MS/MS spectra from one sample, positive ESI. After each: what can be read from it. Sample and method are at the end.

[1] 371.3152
55.0549  712 = C4H7+
57.0705  2096 = C4H9+ from *CCCC
62.9824  201
71.0860  2839 = C5H11+
83.0495  769 = C5H7O+
89.0600  764
91.0576  238
101.0600  5923 = C5H9O2+
111.0444  5796 = C6H7O2+
112.0478  154
129.0549  8389 = C6H9O3+
130.0583  229
133.0862  416
143.0704  189
147.0656  10000 = C6H11O4+
148.0695  280
161.0816  168
184.9803  169
241.1807  131 = C14H25O3+ from *C(=O)CCCCC(=O)OCC(CC)CCCC
259.1919  111 = C14H27O4+ from *OC(=O)CCCCC(=O)OCC(CC)CCCC
268.2640  808
285.0112  103
336.3275  113
-> Putatively Di(2-ethylhexyl) adipate (C22H42O4, [M+H]+): CCCCC(CC)COC(=O)CCCCC(=O)OCC(CC)CCCC. Retention time: 733 s.

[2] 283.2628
55.0547  186
57.0704  1030 = C4H9+
62.9823  403
67.0546  201 = C5H7+
69.0703  299 = C5H9+
71.0859  677 = C5H11+
73.0287  207 = C3H5O2+
81.0703  293 = C6H9+
83.0856  385 = C6H11+
85.1015  437 = C6H13+
89.0599  4724
95.0858  398 = C7H11+
97.1012  253 = C7H13+
107.0707  137
109.1015  193 = C8H13+
133.0862  1857
134.0967  969
135.0395  786
135.0999  219
147.9985  220
156.9490  160
177.1124  293
211.1350  249
214.9908  166
219.0480  182
250.1784  566
251.1821  163
283.2636  10000 = C18H35O2+ precursor
-> Composition C18H35O2+; not identified further. Retention time: 471 s.

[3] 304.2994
56.9652  238
57.0704  345 = C4H9+
58.0657  2095 = C3H8N+
62.9821  361
84.9599  948
87.0436  259
89.0594  338
91.0544  4790 = C7H7+
121.0284  416
135.0441  1179
142.1080  241
148.8860  242
181.9185  589
184.1700  538
197.0593  1431
212.2371  2810 = C14H30N+ (loss of C7H8)
216.0736  483
268.9778  1672
304.3000  10000 = C21H38N+ precursor
-> Composition C21H38N+; not identified further. Retention time: 622 s.

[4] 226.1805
55.0549  1787 = C4H7+
57.0704  1600 = C4H9+
61.0403  1061
62.9823  1694
67.0548  1201 = C5H7+
69.0704  1893 = C5H9+
81.0702  4041 = C6H9+
83.0859  4735 = C6H11+
90.9769  7410
93.0702  1521 = C7H9+
95.0858  3615 = C7H11+
97.0652  1296 = C6H9O+
97.1014  2475 = C7H13+
100.1123  5872 = C6H14N+
107.0859  2497 = C8H11+
111.0808  1322 = C7H11O+
121.1015  2291 = C9H13+
129.0480  1280
143.1183  2081
159.0588  1762
163.1485  4474 = C12H19+ (loss of CH5NO2)
173.1328  1413 = C13H17+ (loss of 2 H2O + NH3)
180.1751  8468 = C12H22N+ (loss of CH2O2)
181.1592  1526 = C12H21O+ (loss of CH3NO)
194.1160  1355
195.1313  995
198.1855  1157 = C12H24NO+ (loss of CO)
226.1808  10000 = C13H24NO2+ precursor
-> Composition C13H24NO2+; not identified further. Retention time: 855 s.

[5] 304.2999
56.9651  199
58.0656  1272 = C3H8N+
62.9823  300
84.9599  292
89.0596  287
91.0545  4539 = C7H7+
95.0856  224 = C7H11+
121.0287  376
123.1268  207
135.0441  1309
184.1702  398
185.1733  217
197.0597  943
204.8901  208
212.2374  2288 = C14H30N+ (loss of C7H8)
216.0751  284
268.9785  1462
273.0931  250
277.0976  261
304.3002  10000 = C21H38N+ precursor
-> Composition C21H38N+; not identified further. Class: Benzene and substituted derivatives. Retention time: 655 s.

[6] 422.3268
57.0704  1490 = C4H9+
62.9821  500
71.0859  1986 = C5H11+
89.0598  349
133.0863  111
146.9816  206
149.0237  10000 = C8H5O3+
150.0268  446
156.9490  144
167.0342  1327 = C8H7O4+
184.9803  123
227.2013  344
255.2319  128
321.1438  159
422.3329  360
-> Ion C25H44NO4+, likely [M+NH4]+ of C25H40O4; structure open. Retention time: 493 s.

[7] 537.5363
62.9821  105
254.2490  174
281.2955  2993 = C18H37N2+
282.2792  10000 = C18H36NO+
283.2831  698
299.0626  120
299.3059  2131 = C18H39N2O+
300.3087  163
310.3099  194
537.5332  371 = C34H69N2O2+ precursor
-> Ion C34H69N2O2+, likely [M+H]+ of C34H68N2O2; structure open. Class: Fatty Acyls. Retention time: 762 s.
Possible structures for C34H68N2O2 [M+H]+ (probability): N-[2-(hexadecanoylamino)ethyl]hexadecanamide, CCCCCCCCCCCCCCCC(=O)NCCNC(=O)CCCCCCCCCCCCCCC, p=0.57; none of these, p=0.43

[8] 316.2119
57.0704  177
62.0606  601 = C2H8NO+
62.9823  141
81.0702  587 = C6H9+
84.0811  313
102.0915  10000 = C5H12NO+
103.0950  220
106.0865  126
115.0391  480 = C5H7O3+
123.1171  2426 = C9H15+
128.1073  357
133.0499  142
184.1698  165
316.2127  4502 = C16H30NO5+ precursor
-> Ion C16H30NO5+, likely [M+H]+ of C16H29NO5; structure open. Class: Fatty Acyls. Retention time: 474 s.
Possible structures for C16H29NO5 [M+H]+ (probability): COC(=O)CCC(=O)OCCN1C(C)(C)CC(O)CC1(C)C, p=0.11; CC1(C)CC(OC(=O)CCCC(=O)O)CC(C)(C)N1CCO (in silico), p=0.03; COC(=O)CCC(=O)OC1CC(C)(C)N(CCO)C(C)(C)C1 (in silico), p=0.03; none of these, p=0.83

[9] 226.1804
55.0548  1590 = C4H7+
57.0704  1280 = C4H9+
61.0402  1119
62.9822  1766
67.0547  1532 = C5H7+
69.0703  1699 = C5H9+
81.0702  4097 = C6H9+
83.0857  4646 = C6H11+
90.9768  6813
93.0699  1667 = C7H9+
95.0856  3204 = C7H11+
97.1013  2514 = C7H13+
100.1122  7321 = C6H14N+
107.0856  2820 = C8H11+
109.1016  988 = C8H13+
111.0805  1099 = C7H11O+
121.1013  2475 = C9H13+
124.1121  1010 = C8H14N+
129.0480  1163
143.1183  1741
159.0588  1350
163.1483  3654 = C12H19+ (loss of CH5NO2)
173.1330  1303 = C13H17+ (loss of 2 H2O + NH3)
180.1749  8356 = C12H22N+ (loss of CH2O2)
181.1589  1669 = C12H21O+ (loss of CH3NO)
194.1154  1667
198.1851  1030 = C12H24NO+ (loss of CO)
226.1807  10000 = C13H24NO2+ precursor
-> Composition C13H24NO2+; not identified further. Retention time: 788 s.

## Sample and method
Instrument: Q Exactive
Study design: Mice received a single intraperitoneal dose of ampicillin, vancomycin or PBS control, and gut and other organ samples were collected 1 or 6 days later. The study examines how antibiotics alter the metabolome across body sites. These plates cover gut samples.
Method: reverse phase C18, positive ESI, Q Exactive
Run type: blank
Data set: ABX 3D Mouse Plates 1-16
